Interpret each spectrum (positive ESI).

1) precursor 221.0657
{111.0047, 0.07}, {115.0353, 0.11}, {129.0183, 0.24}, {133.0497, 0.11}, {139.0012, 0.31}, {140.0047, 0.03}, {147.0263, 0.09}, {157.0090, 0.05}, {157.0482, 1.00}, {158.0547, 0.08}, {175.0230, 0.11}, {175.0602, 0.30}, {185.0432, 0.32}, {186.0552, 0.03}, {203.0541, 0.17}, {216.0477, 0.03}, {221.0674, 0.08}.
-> Likely formula C8H12O7 ([M+H]+, ion C8H13O7+). Class: Carboxylic acids and derivatives. Elutes at 50 s.
Fragment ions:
  129.0183: C5H5O4+ (C3H8O3 lost)
  133.0497: C5H9O4+ (C3H4O3 lost)
  157.0482: C7H9O4+ (CH2O2 + H2O lost)
  175.0230: C6H7O6+ (C2H6O lost)
  175.0602: C7H11O5+ (CH2O2 lost)
  185.0432: C8H9O5+ (2 H2O lost)
  203.0541: C8H11O6+ (H2O lost)
  221.0674: C8H13O7+ precursor

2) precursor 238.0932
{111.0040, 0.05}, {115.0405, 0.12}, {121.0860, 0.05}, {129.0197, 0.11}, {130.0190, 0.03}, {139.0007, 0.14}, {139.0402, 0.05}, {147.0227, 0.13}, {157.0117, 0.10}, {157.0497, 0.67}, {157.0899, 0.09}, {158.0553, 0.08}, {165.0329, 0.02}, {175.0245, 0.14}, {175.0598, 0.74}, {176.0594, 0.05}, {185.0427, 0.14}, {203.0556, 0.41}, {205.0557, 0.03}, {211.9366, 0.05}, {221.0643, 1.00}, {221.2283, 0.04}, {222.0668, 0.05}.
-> Likely formula C8H12O7 ([M+NH4]+, ion C8H16NO7+). Elutes at 53 s.
Fragment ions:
  115.0405: C5H7O3+
  121.0860: C5H13O3+
  129.0197: C5H5O4+
  139.0402: C7H7O3+ (CH9NO4 lost)
  157.0117: C6H5O5+ (C2H11NO2 lost)
  157.0497: C7H9O4+ (CH7NO3 lost)
  175.0245: C6H7O6+ (C2H9NO lost)
  175.0598: C7H11O5+ (CH5NO2 lost)
  185.0427: C8H9O5+ (2 H2O + NH3 lost)
  203.0556: C8H11O6+ (H2O + NH3 lost)
  221.0643: C8H13O7+ (NH3 lost)

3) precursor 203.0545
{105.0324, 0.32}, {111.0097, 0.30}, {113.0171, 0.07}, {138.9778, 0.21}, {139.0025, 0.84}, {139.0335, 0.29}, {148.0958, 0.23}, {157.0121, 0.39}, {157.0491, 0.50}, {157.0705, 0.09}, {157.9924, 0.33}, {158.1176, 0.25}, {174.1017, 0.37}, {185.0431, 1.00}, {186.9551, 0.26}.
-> Composition C8H11O6+; not identified further. Elutes at 55 s.
Fragment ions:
  105.0324: C7H5O+ (CH6O5 lost)
  157.0121: C6H5O5+ (C2H6O lost)
  157.0491: C7H9O4+ (CH2O2 lost)
  185.0431: C8H9O5+ (H2O lost)

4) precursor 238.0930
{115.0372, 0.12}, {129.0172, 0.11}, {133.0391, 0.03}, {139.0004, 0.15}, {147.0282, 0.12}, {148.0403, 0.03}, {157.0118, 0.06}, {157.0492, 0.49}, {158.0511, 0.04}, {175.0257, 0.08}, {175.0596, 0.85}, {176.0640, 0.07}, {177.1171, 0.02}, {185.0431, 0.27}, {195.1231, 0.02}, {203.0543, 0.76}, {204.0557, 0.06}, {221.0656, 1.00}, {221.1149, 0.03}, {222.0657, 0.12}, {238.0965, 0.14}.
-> Likely formula C8H12O7 ([M+NH4]+, ion C8H16NO7+). Elutes at 81 s.
Fragment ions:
  115.0372: C5H7O3+
  129.0172: C5H5O4+
  147.0282: C5H7O5+ (C3H9NO2 lost)
  157.0118: C6H5O5+ (C2H11NO2 lost)
  157.0492: C7H9O4+ (CH7NO3 lost)
  175.0596: C7H11O5+ (CH5NO2 lost)
  185.0431: C8H9O5+ (2 H2O + NH3 lost)
  203.0543: C8H11O6+ (H2O + NH3 lost)
  221.0656: C8H13O7+ (NH3 lost)

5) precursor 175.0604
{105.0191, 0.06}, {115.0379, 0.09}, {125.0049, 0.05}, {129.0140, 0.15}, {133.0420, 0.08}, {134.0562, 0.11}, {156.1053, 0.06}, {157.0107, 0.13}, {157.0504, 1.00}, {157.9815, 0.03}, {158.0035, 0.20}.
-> Composition C7H11O5+; not identified further. Possibly formed in the source. Elutes at 83 s.
Fragment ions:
  105.0191: C3H5O4+ (C4H6O lost)
  115.0379: C5H7O3+ (C2H4O2 lost)
  157.0504: C7H9O4+ (H2O lost)

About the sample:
Sample origin: Homo sapiens
MS platform: maXis
Preparation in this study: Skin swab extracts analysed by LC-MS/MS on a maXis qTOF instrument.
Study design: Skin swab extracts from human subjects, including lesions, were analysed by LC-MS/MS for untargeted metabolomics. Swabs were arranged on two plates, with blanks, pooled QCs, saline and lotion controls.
Run details: material: skin swab extract
Project: skin swabs
